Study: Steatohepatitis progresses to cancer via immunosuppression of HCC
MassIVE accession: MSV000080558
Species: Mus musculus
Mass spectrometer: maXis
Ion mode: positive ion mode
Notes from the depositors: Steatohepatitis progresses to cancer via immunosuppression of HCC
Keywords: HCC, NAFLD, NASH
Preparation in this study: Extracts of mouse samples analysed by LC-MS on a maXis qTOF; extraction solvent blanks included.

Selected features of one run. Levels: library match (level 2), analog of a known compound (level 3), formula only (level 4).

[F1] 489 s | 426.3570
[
85.0277  13 C4H5O2+
97.1011  1
109.1046  1
135.1166  1 C10H15+
144.0995  1 C7H14NO2+
247.2464  1
265.2484  1 C18H33O+
299.2575  1
367.2797  2 C22H39O4+
426.3561  100 C25H48NO4+ (precursor)
]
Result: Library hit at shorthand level: CAR 18:1 | C25H47NO4 | [M+H]+. Compound class: acylcarnitine.

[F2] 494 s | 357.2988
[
81.0688  7 C6H9+
95.0869  6
97.0609  7
97.0990  20 C7H13+
107.0833  18 C8H11+
109.0990  11 C8H13+
111.1161  14 C8H15+
121.1015  17 C9H13+
123.1150  8 C9H15+
135.1160  14 C10H15+
137.1310  7 C10H17+
139.1104  6 C9H15O+
149.1313  6 C11H17+
151.1460  8 C11H19+
158.8873  5
163.1441  6
165.0387  5
165.1625  9 C12H21+
177.1626  7 C13H21+
185.1336  5
185.1531  5
197.9981  5
209.1870  5 C14H25O+
247.2106  6
247.2387  59 C18H31+
248.2457  7
265.2111  5
265.2496  100 C18H33O+
266.2568  14
267.2665  10
283.2614  6 C18H35O2+
339.2297  8
339.2867  72 C21H39O3+
340.2886  17
355.2447  5
357.2986  32 C21H41O4+ (precursor)
]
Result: Tentative: MG 18:1 (C21H40O4, [M+H]+). The chain is known only by its carbons and double bonds. (monoacylglycerol)

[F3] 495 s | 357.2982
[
81.0709  6
95.0849  7 C7H11+
96.0910  3
97.0643  4 C6H9O+
97.1003  6 C7H13+
107.0833  4 C8H11+
109.1014  3 C8H13+
111.1154  6 C8H15+
121.0964  9
123.1137  4
125.0941  3 C8H13O+
135.1172  13 C10H15+
149.1319  11 C11H17+
151.1493  5
163.1435  5
167.1431  4 C11H19O+
169.1594  3
177.1590  6
181.1640  4
200.1785  3
223.1964  3
247.2389  24 C18H31+
248.2407  5
263.2336  4
264.2522  3
265.2492  100 C18H33O+
266.2530  22
266.3155  3
279.1557  3
283.2604  18 C18H35O2+
284.2642  3
339.2879  65 C21H39O3+
340.2906  18
349.1440  3
355.2797  7
357.2982  33 C21H41O4+ (precursor)
]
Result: [M+H]+ of C21H40O4. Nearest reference: MG 18:1; the fit is partial.

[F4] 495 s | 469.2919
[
75.0408  2
79.0548  2
81.0716  2
84.0891  3
97.0988  5 C7H13+
98.9834  35 H4O4P+
109.0996  3
111.1161  4 C8H15+
125.1324  3
139.1452  2
155.0086  100 C3H8O5P+
156.0068  5
173.0193  47 C3H10O6P+
181.1953  2
229.0462  36
231.0529  3
239.2349  4
240.1084  2
279.1472  4
297.2845  8
299.2833  2
375.1080  3
383.4108  2
395.2538  10 C19H40O6P+
396.2523  2
428.2134  4
429.2089  4
469.2907  60 C22H46O8P+ (precursor)
]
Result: Lipid LPG O-16:1 (C22H45O8P, [M+H]+); chains and positions are not fixed.

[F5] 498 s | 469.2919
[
97.1010  6 C7H13+
98.9835  24 H4O4P+
99.1312  3
125.1345  3
155.0093  100 C3H8O5P+
156.0118  3
173.0199  34 C3H10O6P+
221.2266  5 C16H29+
229.0450  70
230.0451  4
239.2093  2
297.2738  12 C19H37O2+
314.2352  2
314.2775  2
318.8718  2
340.1656  2
381.0988  2
395.2556  21 C19H40O6P+
396.2580  2
398.3326  3
410.1964  2
428.2182  22
429.2178  7
446.2229  4
467.2628  3
469.2932  84 C22H46O8P+ (precursor)
]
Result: Lipid LPG O-16:1 (C22H45O8P, [M+H]+); chains and positions are not fixed.

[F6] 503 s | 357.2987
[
83.0837  12 C6H11+
86.0694  5
95.0842  14 C7H11+
97.0619  4
97.0987  4 C7H13+
99.1148  4 C7H15+
109.0999  11 C8H13+
121.0994  19 C9H13+
123.1163  7 C9H15+
127.1082  8
135.1146  17 C10H15+
139.1084  7
149.1275  7
151.1510  5
163.1463  4 C12H19+
173.1350  5
192.1816  4
195.1789  8
211.2071  4
213.1703  5
215.1803  5
245.2215  5
247.2403  29 C18H31+
248.2406  4
265.2508  100 C18H33O+
266.2532  36
283.2560  8
305.1893  5
323.2574  7 C20H35O3+
329.1370  4
339.2883  41 C21H39O3+
340.2901  11
355.1899  4
355.2827  5
355.3065  6
357.2986  32 C21H41O4+ (precursor)
]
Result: Likely formula C21H40O4 ([M+H]+, ion C21H41O4+). Class: Glycerolipids.

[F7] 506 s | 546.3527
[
86.0971  4 C5H12N+
104.1065  29 C5H14NO+
105.1078  2
131.0005  1
146.9802  5 C2H5NaO4P+
184.0703  3
196.1087  5
212.0538  1
317.1821  2
335.1837  3
341.3048  11
342.3034  4
363.2849  1
372.2410  18
372.7435  5
373.2454  4
459.2153  1
461.2599  3
477.2238  2
487.2770  56 C23H45NaO7P+
488.2852  15
489.2852  2
495.2379  2
506.3534  3
507.3566  2
524.3700  3
543.2760  1
543.3431  12
543.8450  10
544.3450  5
544.8145  2
546.3523  100 C26H54NNaO7P+ (precursor)
]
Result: [M+Na]+ of C26H54NO7P. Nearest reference: LPC 18:0; the fit is partial.

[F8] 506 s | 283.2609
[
81.0696  14
83.0840  20
85.1004  21
95.0846  21 C7H11+
97.0638  25 C6H9O+
97.1000  20 C7H13+
107.0835  16 C8H11+
109.0993  14 C8H13+
111.0788  11 C7H11O+
111.1168  16 C8H15+
121.0983  16
125.0948  19 C8H13O+
135.1154  25 C10H15+
139.1108  23 C9H15O+
143.1046  17 C8H15O2+
149.1319  14 C11H17+
153.1256  25 C10H17O+
157.1201  14 C9H17O2+
163.1432  10
165.1607  9 C12H21+
167.1416  17 C11H19O+
171.1340  11
177.1617  20
181.1538  11
184.0713  13
185.1530  11 C11H21O2+
191.1786  11
195.1748  14
199.1685  11 C12H23O2+
209.1863  16
227.1956  9
247.2396  58 C18H31+
248.2444  20
265.2498  100 C18H33O+
266.2522  19
283.2591  39 C18H35O2+ (precursor)
]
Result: FA 18:1, C18H34O2, [M+H]+ (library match). Double-bond position and branching are not determined. Compound class: fatty acid.

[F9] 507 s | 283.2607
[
81.0692  9 C6H9+
83.0853  19 C6H11+
85.1004  17 C6H13+
95.0848  15 C7H11+
97.0640  12 C6H9O+
97.1003  18 C7H13+
107.0845  11 C8H11+
109.1009  10 C8H13+
111.0789  9 C7H11O+
111.1154  8 C8H15+
115.0738  9 C6H11O2+
121.0995  15 C9H13+
125.0949  17 C8H13O+
129.0890  12 C7H13O2+
135.1151  21 C10H15+
139.1104  23 C9H15O+
143.1049  10 C8H15O2+
149.1302  22 C11H17+
153.1256  20 C10H17O+
157.1194  16 C9H17O2+
163.1459  16
167.1407  15 C11H19O+
171.1355  12 C10H19O2+
177.1615  12
181.1557  12 C12H21O+
185.1513  11 C11H21O2+
191.1778  10
195.1717  13 C13H23O+
199.1666  13 C12H23O2+
209.1870  11 C14H25O+
213.1819  12 C13H25O2+
247.2400  64 C18H31+
248.2429  15
265.2506  100 C18H33O+
266.2539  18
283.2603  40 C18H35O2+ (precursor)
]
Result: Composition C18H35O2+; not identified further.

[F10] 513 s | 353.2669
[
79.0544  4
81.0697  17 C6H9+
83.0865  4
93.0680  10 C7H9+
95.0831  13 C7H11+
107.0851  9 C8H11+
109.1013  9 C8H13+
121.1005  15 C9H13+
123.1154  12 C9H15+
131.0877  6
133.0940  3
135.1167  11 C10H15+
137.1302  3
139.1090  3
145.1010  4 C11H13+
147.1156  4
149.1295  11 C11H17+
151.1441  4
159.1148  12 C12H15+
160.1228  4
161.1298  9 C12H17+
163.1465  11 C12H19+
173.1305  13 C13H17+
175.1437  4
184.0657  4
219.1656  4
233.2290  5
243.2074  24 C18H27+
244.2064  5
245.2232  3
261.2186  100 C18H29O+
262.2241  21
279.2307  7 C18H31O2+
335.2582  9 C21H35O3+
336.2560  4
353.2661  61 C21H37O4+ (precursor)
]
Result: Composition C21H37O4+; not identified further. Class: Fatty Acyls.

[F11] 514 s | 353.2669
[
81.0695  17 C6H9+
95.0841  21 C7H11+
105.0661  6
107.0837  6 C8H11+
109.0991  10 C8H13+
119.0865  10
121.0986  12 C9H13+
123.1168  15 C9H15+
131.0840  6 C10H11+
133.0973  12
134.1024  8
135.1141  22 C10H15+
137.1328  6 C10H17+
145.0982  10 C11H13+
147.1131  13
149.1301  18 C11H17+
159.1101  7
161.1306  10 C12H17+
163.1472  22 C12H19+
164.1062  7
177.1604  8 C13H21+
187.1475  14 C14H19+
191.1456  8
196.1086  16
205.1103  6
205.1578  6 C14H21O+
233.2212  6
243.2076  17 C18H27+
244.2092  7
261.2206  100 C18H29O+
262.2221  27
263.2279  6
265.2603  7
283.1916  8
335.2528  8 C21H35O3+
353.2681  92 C21H37O4+ (precursor)
]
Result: Composition C21H37O4+; not identified further.

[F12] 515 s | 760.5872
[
184.0717  100 C5H15NO4P+
185.0741  6
186.0713  2
760.5880  42
]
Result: Likely formula C42H82NO8P ([M+H]+, ion C42H83NO8P+). Class: Glycerophospholipids.

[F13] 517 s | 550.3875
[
86.0949  5 C5H12N+
104.1062  19 C5H14NO+
124.9980  9 C2H6O4P+
166.0585  2
184.0712  84 C5H15NO4P+
185.0742  3
186.0742  2
367.3260  9
368.3204  3
474.1478  2
504.2716  5
505.2838  2
532.3661  4 C28H55NO6P+
547.3555  4
550.3859  100 C28H57NO7P+ (precursor)
]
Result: Level 3: LPC 20:1 | C28H56NO7P | [M+H]+.

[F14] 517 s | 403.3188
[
86.0999  5
95.0810  9
105.0668  4
108.0874  9
121.0988  6 C9H13+
124.9985  4
135.1152  5 C10H15+
147.1134  8
149.0980  5
149.1303  11 C11H17+
155.1083  9
163.1429  8
170.1078  6
175.1419  13
181.1238  5
185.1281  8
187.1370  9
191.0524  6
193.1255  5
195.1391  5
201.1590  5
215.1795  9 C16H23+
228.9742  5
234.1268  5
239.1687  4
245.1967  5
289.2174  9
303.1493  4
329.2526  8
339.2591  14
343.8111  4
354.7489  5
385.3077  100 C26H41O2+
386.3098  18
401.2792  5
403.3221  10
]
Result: Composition C26H43O3+; not identified further.

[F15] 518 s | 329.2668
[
81.0700  13 C6H9+
83.0853  11 C6H11+
96.0877  2
97.0649  2
97.1008  6 C7H13+
107.0856  5 C8H11+
109.1000  7 C8H13+
111.0779  4 C7H11O+
115.0720  2
121.1002  16 C9H13+
122.1038  4
123.1134  12
135.1145  14 C10H15+
137.1312  12 C10H17+
139.1102  5 C9H15O+
149.1290  9
163.1278  5
163.1467  5 C12H19+
167.1400  4
181.1564  3
199.1676  4 C12H23O2+
219.2106  40 C16H27+
220.2126  7
237.2186  100 C16H29O+
238.2231  16
255.2305  15 C16H31O2+
256.2341  3
311.2570  49 C19H35O3+
312.2588  12
329.2668  28 C19H37O4+ (precursor)
]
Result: Composition C19H37O4+; not identified further.

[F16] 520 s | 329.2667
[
81.0693  11 C6H9+
83.0843  12 C6H11+
93.0709  3
95.0854  8 C7H11+
97.0648  5 C6H9O+
97.1015  5 C7H13+
98.1032  3
107.0831  3
109.0996  8 C8H13+
111.0789  3
111.1137  3
121.0989  21 C9H13+
123.1151  12 C9H15+
125.0946  3
135.1139  19
136.1202  3
137.1306  11 C10H17+
139.1088  8 C9H15O+
141.1242  3
149.1303  9 C11H17+
150.1327  3
167.1459  2
177.1598  4
181.1585  3
184.2026  3
219.2085  40 C16H27+
220.2115  7
237.2188  100 C16H29O+
238.2226  13
239.2277  3
255.2294  14 C16H31O2+
311.1952  2
311.2556  68 C19H35O3+
312.2585  13
327.3772  13
329.2668  20 C19H37O4+ (precursor)
]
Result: Composition C19H37O4+; not identified further.

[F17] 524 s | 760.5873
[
124.9994  4
184.0720  100 C5H15NO4P+
185.0727  5
760.5829  43 C42H83NO8P+ (precursor)
]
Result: Likely formula C42H82NO8P ([M+H]+, ion C42H83NO8P+). Class: Glycerophospholipids.

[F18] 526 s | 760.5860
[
124.9970  3
184.0717  100 C5H15NO4P+
185.0736  3
760.5864  39 C42H83NO8P+ (precursor)
]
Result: [M+H]+ of PC 34:1, C42H82NO8P (rule-based lipid annotation).
